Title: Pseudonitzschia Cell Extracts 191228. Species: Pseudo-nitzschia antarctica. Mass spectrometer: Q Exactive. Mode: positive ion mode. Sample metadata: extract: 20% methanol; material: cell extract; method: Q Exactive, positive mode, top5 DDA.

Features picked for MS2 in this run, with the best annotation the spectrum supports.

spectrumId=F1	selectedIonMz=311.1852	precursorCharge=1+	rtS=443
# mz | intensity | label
79.0548 | 13 | C6H7+
81.0704 | 10 | C6H9+
93.0704 | 22 | C7H9+
95.0859 | 13 | C7H11+
97.0651 | 16 | C6H9O+
107.0861 | 24 | C8H11+
113.0601 | 27 | C6H9O2+
125.0603 | 11 | C7H9O2+
135.1169 | 100 | C10H15+
137.0593 | 11 | C8H9O2+
153.1275 | 34 | C10H17O+
177.0905 | 13 | 
201.1636 | 10 | C15H21+
229.1591 | 13 | C16H21O+
247.1693 | 26 | C16H23O2+
265.1801 | 23 | C16H25O3+
293.1748 | 31 | C17H25O4+
311.1846 | 94 | C17H27O5+ precursor
Composition C17H27O5+; not identified further. (p = 0.98)

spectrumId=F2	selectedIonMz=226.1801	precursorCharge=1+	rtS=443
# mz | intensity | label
81.0704 | 24 | C6H9+
83.0860 | 22 | C6H11+
93.0703 | 10 | C7H9+
95.0859 | 21 | C7H11+
97.0652 | 6 | C6H9O+
97.1015 | 16 | C7H13+
107.0858 | 19 | C8H11+
111.0807 | 7 | C7H11O+
121.1013 | 17 | C9H13+
124.1122 | 8 | C8H14N+
138.1277 | 6 | C9H16N+
163.1480 | 33 | C12H19+
173.1324 | 9 | C13H17+
180.1745 | 76 | C12H22N+
181.1585 | 11 | C12H21O+
198.1851 | 10 | C12H24NO+
208.1693 | 10 | C13H22NO+
226.1800 | 100 | C13H24NO2+ precursor
Composition C13H24NO2+; not identified further. (p = 1.00).
Structure candidates, most likely first: 13-amino-13-oxotridecanoic acid, NC(=O)CCCCCCCCCCCC(=O)O as [M+H-H2O]+ (in silico), p=9%; azacyclotetradecane-2,14-dione, O=C1CCCCCCCCCCCC(=O)N1 as [M+H]+, p=3%; 12-(methylamino)-12-oxododecanoic acid, CNC(=O)CCCCCCCCCCC(=O)O as [M+H-H2O]+, p=3%; not listed, p=85%

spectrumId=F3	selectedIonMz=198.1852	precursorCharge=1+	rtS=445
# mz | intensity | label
81.0704 | 26 | C6H9+
83.0861 | 57 | C6H11+
86.0606 | 10 | C4H8NO+
91.0547 | 99 | C7H7+
93.0703 | 11 | C7H9+
95.0860 | 17 | C7H11+
97.0653 | 16 | C6H9O+
97.1016 | 41 | C7H13+
100.0761 | 19 | C5H10NO+
107.0859 | 25 | C8H11+
111.0809 | 17 | C7H11O+
114.0916 | 21 | C6H12NO+
121.1015 | 18 | C9H13+
125.0964 | 10 | C8H13O+
128.1071 | 9 | C7H14NO+
163.1481 | 86 | C12H19+
181.1586 | 52 | C12H21O+
198.1853 | 100 | C12H24NO+ precursor
Composition C12H24NO+; not identified further. (p = 1.00)

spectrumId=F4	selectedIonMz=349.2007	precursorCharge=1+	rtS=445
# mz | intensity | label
79.0549 | 56 | C6H7+
81.0706 | 43 | C6H9+
91.0549 | 44 | C7H7+
93.0704 | 65 | C7H9+
109.0651 | 80 | C7H9O+
131.0855 | 47 | C10H11+
147.0806 | 48 | C10H11O+
201.0915 | 78 | C13H13O2+
203.1069 | 59 | C13H15O2+
223.1121 | 51 | 
239.1431 | 75 | C17H19O+
241.1226 | 54 | 
257.1531 | 64 | 
295.1690 | 75 | 
308.1551 | 100 | 
313.1797 | 100 | C20H25O3+
331.1903 | 67 | C20H27O4+
349.2007 | 98 | C20H29O5+ precursor
Composition C20H29O5+; not identified further. (p = 1.00)

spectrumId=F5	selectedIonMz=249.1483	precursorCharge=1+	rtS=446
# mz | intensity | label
79.0549 | 7 | C6H7+
81.0705 | 12 | C6H9+
95.0860 | 3 | 
107.0859 | 14 | C8H11+
109.0652 | 7 | C7H9O+
111.0444 | 9 | C6H7O2+
119.0858 | 4 | C9H11+
125.0599 | 4 | 
135.0806 | 4 | 
137.0598 | 100 | C8H9O2+
151.0754 | 4 | C9H11O2+
161.0961 | 4 | C11H13O+
175.1480 | 4 | C13H19+
185.1325 | 8 | C14H17+
203.1430 | 7 | C14H19O+
213.1273 | 5 | C15H17O+
231.1380 | 3 | 
249.1485 | 8 | C15H21O3+ precursor
Composition C15H21O3+; not identified further. (p = 1.00)

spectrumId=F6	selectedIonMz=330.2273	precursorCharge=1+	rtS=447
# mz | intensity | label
79.0550 | 5 | C6H7+
81.0706 | 11 | C6H9+
88.0760 | 5 | 
91.0547 | 7 | C7H7+
93.0705 | 9 | C7H9+
95.0496 | 5 | C6H7O+
109.0650 | 9 | C7H9O+
119.0859 | 5 | C9H11+
123.0810 | 10 | C8H11O+
137.0599 | 26 | C8H9O2+
185.1318 | 7 | 
203.1424 | 8 | 
213.1277 | 6 | C15H17O+
237.9097 | 5 | 
249.1490 | 27 | C15H21O3+
267.1590 | 100 | C15H23O4+
312.1255 | 9 | 
313.2598 | 13 | 
C17H32NO5+; most likely C17H28O5 as [M+NH4]+. No structure assigned. (p = 0.92).
Structure candidates for C17H28O5 [M+NH4]+, most likely first: methyl 9-(2-methoxy-3,4-dimethyl-5-oxofuran-2-yl)nonanoate, COC(=O)CCCCCCCCC1(OC)OC(=O)C(C)=C1C, p=44%; dimethyl 2-(2-oxocyclododecyl)propanedioate, COC(=O)C(C(=O)OC)C1CCCCCCCCCCC1=O, p=8%; not listed, p=48%

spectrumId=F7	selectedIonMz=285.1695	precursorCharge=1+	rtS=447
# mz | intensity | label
79.0549 | 4 | 
81.0705 | 8 | C6H9+
95.0861 | 6 | C7H11+
107.0859 | 15 | C8H11+
111.0445 | 11 | C6H7O2+
119.0857 | 5 | C9H11+
125.0598 | 6 | C7H9O2+
135.0807 | 4 | 
137.0598 | 100 | C8H9O2+
161.0965 | 4 | 
175.1483 | 8 | C13H19+
185.1325 | 9 | C14H17+
203.1431 | 13 | C14H19O+
213.1273 | 12 | C15H17O+
221.1538 | 8 | C14H21O2+
231.1376 | 7 | 
249.1484 | 52 | C15H21O3+
267.1591 | 76 | C15H23O4+
C15H25O5+; most likely C15H24O5 as [M+H]+. No structure assigned. (p = 0.99).
Structure candidates for C15H24O5 [M+H]+, most likely first: Dayaolingzhilactone A, CC1=C(C)C(O)(CCCCCCCCC(=O)O)OC1=O, p=41%; 11-(2-hydroxy-5-oxo-2H-furan-3-yl)undecanoic acid, O=C(O)CCCCCCCCCCC1=CC(=O)OC1O, p=3%; not listed, p=56%

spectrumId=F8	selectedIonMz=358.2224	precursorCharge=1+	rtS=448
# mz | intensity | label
88.0763 | 100 | C4H10NO+
106.0867 | 3 | 
109.0650 | 2 | 
169.0860 | 31 | C9H13O3+
197.0809 | 23 | C10H13O4+
297.1703 | 3 | 
358.2227 | 77 | C18H32NO6+ precursor
Level 4: C18H32NO6+.

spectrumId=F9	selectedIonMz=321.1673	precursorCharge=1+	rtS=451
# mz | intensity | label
95.0860 | 3 | C7H11+
105.0704 | 3 | C8H9+
107.0862 | 2 | C8H11+
109.0648 | 2 | C7H9O+
119.0858 | 3 | C9H11+
121.1014 | 2 | C9H13+
123.0805 | 2 | C8H11O+
147.1168 | 2 | C11H15+
161.0961 | 2 | C11H13O+
175.1120 | 2 | C12H15O+
191.1057 | 2 | C10H16NaO2+
205.1586 | 3 | C14H21O+
221.1149 | 29 | C11H18NaO3+
223.0942 | 11 | C10H16NaO4+
223.1683 | 2 | C12H24NaO2+
303.1601 | 2 | 
303.1953 | 2 | 
321.1672 | 100 | C16H26NaO5+ precursor
C16H26NaO5+; most likely C16H26O5 as [M+Na]+. No structure assigned. (p = 0.96)

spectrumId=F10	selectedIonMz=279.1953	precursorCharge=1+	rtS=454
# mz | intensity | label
79.0549 | 7 | C6H7+
81.0705 | 6 | C6H9+
93.0704 | 11 | C7H9+
95.0861 | 9 | C7H11+
107.0859 | 11 | C8H11+
119.0857 | 10 | C9H11+
121.0650 | 7 | C8H9O+
121.1015 | 8 | C9H13+
131.0857 | 6 | C10H11+
133.1012 | 8 | C10H13+
135.0806 | 12 | C9H11O+
137.0961 | 13 | C9H13O+
149.0235 | 20 | 
149.0962 | 9 | C10H13O+
219.0568 | 9 | 
233.1902 | 18 | C16H25O+
261.1850 | 100 | C17H25O2+
279.1960 | 31 | C17H27O3+ precursor
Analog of 8-[3-oxo-2-[(E)-pent-2-enyl]cyclopenten-1-yl]octanoic acid (CCC=CCC1=C(CCCCCCCC(=O)O)CCC1=O); mass difference -14.0157, -CH2. 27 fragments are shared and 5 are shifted. Likely C17H26O3, observed as [M+H]+. The formula is firmer than the structure.

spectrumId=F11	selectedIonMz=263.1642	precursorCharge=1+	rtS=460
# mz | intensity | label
81.0705 | 6 | C6H9+
91.0548 | 8 | C7H7+
93.0703 | 8 | C7H9+
95.0495 | 5 | C6H7O+
105.0703 | 6 | C8H9+
107.0497 | 6 | C7H7O+
117.0701 | 5 | C9H9+
119.0859 | 11 | C9H11+
131.0857 | 6 | C10H11+
133.1012 | 7 | C10H13+
147.0803 | 11 | C10H11O+
157.1008 | 5 | C12H13+
161.0958 | 12 | C11H13O+
189.0910 | 5 | C12H13O2+
203.1430 | 5 | C14H19O+
207.1020 | 6 | C12H15O3+
245.1552 | 9 | C16H21O2+
263.1637 | 100 | C16H23O3+ precursor
Composition C16H23O3+; not identified further. (p = 1.00)

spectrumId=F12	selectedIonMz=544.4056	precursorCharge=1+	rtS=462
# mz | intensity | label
81.0705 | 5 | C6H9+
97.0652 | 6 | C6H9O+
99.0445 | 4 | 
99.0810 | 8 | C6H11O+
101.0600 | 14 | C5H9O2+
101.0964 | 7 | C6H13O+
103.0758 | 78 | C5H11O2+
115.0757 | 16 | C6H11O2+
117.0913 | 100 | C6H13O2+
159.1014 | 4 | 
161.1171 | 40 | C8H17O3+
175.1333 | 32 | C9H19O3+
209.0776 | 4 | 
219.1590 | 23 | C11H23O4+
233.1742 | 9 | 
277.1993 | 7 | 
295.2094 | 4 | 
527.3779 | 9 | 
C26H58NO10+; most likely C26H54O10 as [M+NH4]+. No structure assigned. (p = 0.99).
Structure candidates for C26H54O10 [M+NH4]+, most likely first: CC(O)COC(C)COC(C)COC(C)COC(C)COC(C)COC(C)COC(C)COCCO (in silico), p=15%; CCOCC(O)COC(C)COC(C)COC(C)COC(C)COC(C)COC(C)COC(C)CO, p=5%; CC(CO)OCC(C)OCC(C)OCC(C)OCC(C)OCC(C)OCC(C)OCC(C)OCCO (in silico), p=5%; not listed, p=75%

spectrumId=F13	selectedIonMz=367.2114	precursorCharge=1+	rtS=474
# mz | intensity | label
79.0549 | 41 | C6H7+
81.0341 | 57 | C5H5O+
81.0706 | 36 | C6H9+
87.0447 | 100 | C4H7O2+
91.0548 | 37 | C7H7+
93.0704 | 41 | C7H9+
95.0860 | 49 | C7H11+
97.0653 | 89 | C6H9O+
105.0702 | 55 | C8H9+
115.0393 | 63 | C5H7O3+
119.0857 | 40 | C9H11+
125.0599 | 55 | C7H9O2+
133.1013 | 40 | C10H13+
147.1169 | 44 | C11H15+
163.0753 | 35 | C10H11O2+
201.1274 | 38 | C14H17O+
313.1800 | 53 | C20H25O3+
331.1901 | 42 | 
Composition C20H31O6+; not identified further. (p = 1.00)

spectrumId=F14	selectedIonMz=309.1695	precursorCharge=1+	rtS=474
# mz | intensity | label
107.0495 | 6 | C7H7O+
113.0599 | 2 | 
119.0493 | 2 | 
123.0804 | 3 | 
133.0650 | 4 | C9H9O+
135.0806 | 14 | C9H11O+
143.0706 | 7 | C7H11O3+
145.0859 | 14 | C7H13O3+
147.0804 | 11 | C10H11O+
151.1118 | 3 | 
165.0911 | 2 | 
175.1118 | 100 | C12H15O+
191.1067 | 5 | C12H15O2+
235.1324 | 3 | 
309.1718 | 2 | C17H25O5+ precursor
Composition C17H25O5+; not identified further. (p = 0.97)

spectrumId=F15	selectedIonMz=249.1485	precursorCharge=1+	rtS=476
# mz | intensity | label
83.0497 | 17 | C5H7O+
84.9602 | 27 | 
91.0550 | 18 | C7H7+
101.0239 | 23 | C4H5O3+
105.0703 | 52 | C8H9+
111.0444 | 100 | C6H7O2+
125.9865 | 17 | 
129.0699 | 24 | C10H9+
133.1013 | 68 | C10H13+
143.0855 | 17 | C11H11+
143.9969 | 27 | 
171.1168 | 40 | C13H15+
185.1325 | 20 | C14H17+
195.1169 | 17 | C15H15+
203.1433 | 33 | C14H19O+
213.1274 | 27 | C15H17O+
231.1378 | 61 | C15H19O2+
249.1478 | 28 | C15H21O3+ precursor
Composition C15H21O3+; not identified further. (p = 1.00)

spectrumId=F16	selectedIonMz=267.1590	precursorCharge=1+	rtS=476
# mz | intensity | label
81.0707 | 8 | C6H9+
83.0497 | 11 | C5H7O+
91.0548 | 9 | C7H7+
93.0704 | 9 | C7H9+
95.0860 | 47 | C7H11+
105.0703 | 16 | C8H9+
111.0444 | 100 | C6H7O2+
123.0807 | 7 | C8H11O+
129.0549 | 14 | C6H9O3+
133.1013 | 41 | C10H13+
139.0756 | 8 | C8H11O2+
151.1119 | 12 | C10H15O+
155.0703 | 6 | C8H11O3+
171.1169 | 12 | C13H15+
221.1535 | 8 | C14H21O2+
231.1381 | 14 | C15H19O2+
249.1488 | 15 | C15H21O3+
267.1571 | 10 | C15H23O4+ precursor
Composition C15H23O4+; not identified further. (p = 1.00)

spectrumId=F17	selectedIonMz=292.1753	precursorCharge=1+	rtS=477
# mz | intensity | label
95.0860 | 100 | C7H11+
155.1066 | 12 | C9H15O2+
215.1278 | 20 | C11H19O4+
Composition C13H26NO6+; not identified further. (p = 1.00)

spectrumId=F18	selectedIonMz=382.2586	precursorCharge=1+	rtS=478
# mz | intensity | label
88.0763 | 100 | C4H10NO+
101.0602 | 3 | 
106.0868 | 7 | C4H12NO2+
161.0961 | 5 | C11H13O+
165.0546 | 2 | 
193.1230 | 6 | C12H17O2+
221.1173 | 25 | C13H17O3+
265.1431 | 5 | 
308.1855 | 4 | 
326.1963 | 20 | C17H28NO5+
382.2592 | 99 | C21H36NO5+ precursor
C21H36NO5+; most likely C21H35NO5 as [M+H]+. No structure assigned. (p = 0.90)

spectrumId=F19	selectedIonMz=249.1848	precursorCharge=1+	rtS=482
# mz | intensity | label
79.0547 | 25 | C6H7+
84.9603 | 49 | 
91.0547 | 18 | C7H7+
93.0702 | 29 | C7H9+
107.0858 | 26 | C8H11+
109.0651 | 17 | C7H9O+
115.1120 | 100 | C7H15O+
117.0914 | 50 | C6H13O2+
121.0648 | 23 | C8H9O+
121.1015 | 29 | C9H13+
123.0804 | 24 | C8H11O+
125.9863 | 27 | 
143.9969 | 41 | 
149.0598 | 67 | C9H9O2+
163.1118 | 28 | C11H15O+
173.1537 | 56 | C10H21O2+
189.0913 | 17 | 
249.1851 | 69 | C16H25O2+ precursor
Composition C16H25O2+; not identified further. (p = 0.99)

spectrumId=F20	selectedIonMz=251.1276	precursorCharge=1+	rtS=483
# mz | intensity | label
121.0285 | 13 | C7H5O2+
149.0596 | 94 | C9H9O2+
177.0908 | 2 | 
205.1222 | 99 | C13H17O2+
233.1170 | 100 | C14H17O3+
251.1269 | 3 | C14H19O4+ precursor
C14H19O4+; most likely C14H18O4 as [M+H]+. No structure assigned. (p = 1.00).
Structure candidates for C14H18O4 [M+H]+, most likely first: 5-(4-ethoxyphenyl)-3-methyl-5-oxopentanoic acid, CCOc1ccc(C(=O)CC(C)CC(=O)O)cc1, p=22%; 6-(4-ethoxyphenyl)-6-oxohexanoic acid, CCOc1ccc(C(=O)CCCCC(=O)O)cc1, p=17%; not listed, p=61%

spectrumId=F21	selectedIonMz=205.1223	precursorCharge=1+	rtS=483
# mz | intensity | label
79.0547 | 4 | C6H7+
81.0703 | 4 | C6H9+
87.0445 | 3 | 
91.0548 | 6 | C7H7+
105.0703 | 5 | C8H9+
107.0493 | 8 | C7H7O+
113.9639 | 4 | 
117.0699 | 7 | C9H9+
121.0286 | 23 | C7H5O2+
131.0854 | 8 | C10H11+
141.0696 | 4 | 
145.1011 | 12 | C11H13+
149.0597 | 99 | C9H9O2+
159.1168 | 13 | C12H15+
169.1012 | 7 | C13H13+
177.0906 | 5 | C11H13O2+
187.1115 | 12 | C13H15O+
205.1223 | 100 | C13H17O2+ precursor
Composition C13H17O2+; not identified further. Possibly formed in the source. (p = 1.00) Possibly an in-source product of F20.

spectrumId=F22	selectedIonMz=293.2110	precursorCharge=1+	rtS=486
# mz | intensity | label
79.0548 | 4 | C6H7+
95.0860 | 3 | 
107.0859 | 12 | C8H11+
109.1015 | 6 | C8H13+
119.0857 | 3 | 
121.1014 | 4 | 
133.1012 | 4 | C10H13+
135.1169 | 7 | C10H15+
137.0961 | 3 | 
147.1168 | 5 | C11H15+
149.0961 | 6 | C10H13O+
151.1117 | 6 | C10H15O+
163.1117 | 13 | C11H15O+
177.1274 | 4 | C12H17O+
247.2055 | 18 | C17H27O+
257.1897 | 4 | 
275.2005 | 100 | C18H27O2+
293.2105 | 13 | C18H29O3+ precursor
Composition C18H29O3+; not identified further. (p = 1.00)

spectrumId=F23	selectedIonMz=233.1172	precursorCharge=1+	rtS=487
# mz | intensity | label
91.0547 | 3 | 
111.0445 | 2 | 
121.0287 | 18 | C7H5O2+
149.0598 | 100 | C9H9O2+
173.0960 | 2 | 
177.0913 | 2 | 
205.1224 | 66 | C13H17O2+
233.1175 | 20 | C14H17O3+ precursor
Composition C14H17O3+; not identified further. (p = 1.00)

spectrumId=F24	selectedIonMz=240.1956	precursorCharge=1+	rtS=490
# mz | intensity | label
81.0705 | 18 | C6H9+
83.0861 | 17 | C6H11+
93.0706 | 9 | C7H9+
95.0860 | 29 | C7H11+
97.1016 | 15 | C7H13+
107.0861 | 12 | C8H11+
109.1013 | 8 | C8H13+
111.0808 | 7 | C7H11O+
121.1014 | 17 | C9H13+
135.1171 | 9 | C10H15+
138.1277 | 14 | C9H16N+
152.1435 | 8 | C10H18N+
177.1638 | 23 | C13H21+
194.1904 | 54 | C13H24N+
195.1745 | 8 | C13H23O+
212.2008 | 9 | C13H26NO+
222.1846 | 8 | 
240.1958 | 100 | C14H26NO2+ precursor
Composition C14H26NO2+; not identified further. (p = 1.00)

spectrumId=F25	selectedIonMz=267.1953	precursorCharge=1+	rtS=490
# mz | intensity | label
81.0705 | 13 | C6H9+
95.0859 | 19 | C7H11+
107.0859 | 16 | C8H11+
121.1015 | 15 | C9H13+
123.0806 | 13 | C8H11O+
133.1013 | 28 | C10H13+
147.1168 | 26 | C11H15+
161.1324 | 19 | C12H17+
163.1481 | 29 | C12H19+
173.1326 | 13 | C13H17+
189.1638 | 38 | C14H21+
203.1794 | 25 | C15H23+
207.1744 | 15 | C14H23O+
213.1639 | 27 | C16H21+
221.1897 | 16 | C15H25O+
231.1744 | 40 | C16H23O+
249.1851 | 100 | C16H25O2+
267.1958 | 19 | C16H27O3+ precursor
Composition C16H27O3+; not identified further. (p = 1.00)

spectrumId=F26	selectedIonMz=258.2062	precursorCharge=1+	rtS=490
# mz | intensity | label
81.0705 | 6 | C6H9+
83.0860 | 4 | C6H11+
95.0860 | 11 | C7H11+
97.1016 | 4 | 
107.0859 | 3 | 
109.1014 | 4 | C8H13+
111.0810 | 3 | 
121.1014 | 8 | C9H13+
124.1124 | 3 | 
135.1168 | 4 | 
138.1278 | 5 | C9H16N+
152.1434 | 3 | 
177.1638 | 9 | C13H21+
194.1904 | 23 | C13H24N+
195.1745 | 5 | C13H23O+
212.2010 | 6 | C13H26NO+
222.1850 | 5 | C14H24NO+
240.1958 | 100 | C14H26NO2+
C14H28NO3+; most likely C14H27NO3 as [M+H]+. No structure assigned. (p = 1.00).
Structure candidates for C14H27NO3 [M+H]+, most likely first: 14-amino-14-oxotetradecanoic acid, NC(=O)CCCCCCCCCCCCC(=O)O (in silico), p=12%; 14-amino-7-oxotetradecanoic acid, NCCCCCCCC(=O)CCCCCC(=O)O, p=6%; not listed, p=82%

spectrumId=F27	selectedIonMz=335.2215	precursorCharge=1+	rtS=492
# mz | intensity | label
81.0705 | 40 | C6H9+
91.0547 | 48 | C7H7+
93.0704 | 35 | C7H9+
95.0861 | 39 | C7H11+
105.0703 | 35 | C8H9+
117.0702 | 65 | C9H9+
119.0858 | 42 | C9H11+
129.0699 | 32 | C10H9+
131.0857 | 54 | C10H11+
133.1013 | 46 | C10H13+
143.0856 | 35 | C11H11+
145.1012 | 42 | C11H13+
175.1481 | 66 | C13H19+
187.1482 | 63 | C14H19+
189.1638 | 40 | C14H21+
281.1896 | 36 | 
299.2005 | 100 | C20H27O2+
317.2110 | 60 | C20H29O3+
Composition C20H31O4+; not identified further. (p = 1.00).
Structure candidates for C20H32O5 [M+H-H2O]+, most likely first: PGI2, CCCCCC(O)C=CC1C(O)CC2OC(=CCCCC(=O)O)CC21, p=30%; CCCCCC(O)C=CC1C(O)CC2OCC(=CCCCC(=O)O)C21, p=7%; not listed, p=63%

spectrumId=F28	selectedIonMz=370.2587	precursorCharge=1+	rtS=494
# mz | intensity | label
81.0704 | 28 | C6H9+
87.0446 | 42 | C4H7O2+
91.0547 | 32 | C7H7+
93.0703 | 23 | C7H9+
95.0859 | 24 | C7H11+
99.0444 | 100 | C5H7O2+
105.0702 | 27 | C8H9+
117.0549 | 32 | C5H9O3+
117.0700 | 39 | C9H9+
119.0857 | 29 | C9H11+
129.0699 | 25 | C10H9+
131.0855 | 43 | C10H11+
133.1012 | 29 | C10H13+
143.0855 | 18 | C11H11+
145.1011 | 29 | C11H13+
159.1168 | 19 | C12H15+
175.1480 | 22 | C13H19+
187.1480 | 39 | C14H19+
C20H36NO5+; most likely C20H32O5 as [M+NH4]+. No structure assigned. (p = 0.96)

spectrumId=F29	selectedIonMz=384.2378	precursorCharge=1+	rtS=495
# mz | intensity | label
79.0549 | 23 | C6H7+
81.0705 | 27 | C6H9+
93.0704 | 27 | C7H9+
95.0860 | 27 | C7H11+
97.0653 | 22 | C6H9O+
105.0704 | 25 | C8H9+
107.0859 | 28 | C8H11+
109.0651 | 21 | C7H9O+
117.0702 | 36 | C9H9+
121.0650 | 39 | C8H9O+
135.0806 | 22 | C9H11O+
159.1170 | 28 | C12H15+
163.0754 | 42 | C10H11O2+
177.1273 | 24 | C12H17O+
181.0860 | 100 | C10H13O3+
313.1798 | 43 | C20H25O3+
331.1903 | 48 | C20H27O4+
349.2003 | 23 | 
C20H34NO6+; most likely C20H30O6 as [M+NH4]+. No structure assigned. (p = 0.98)
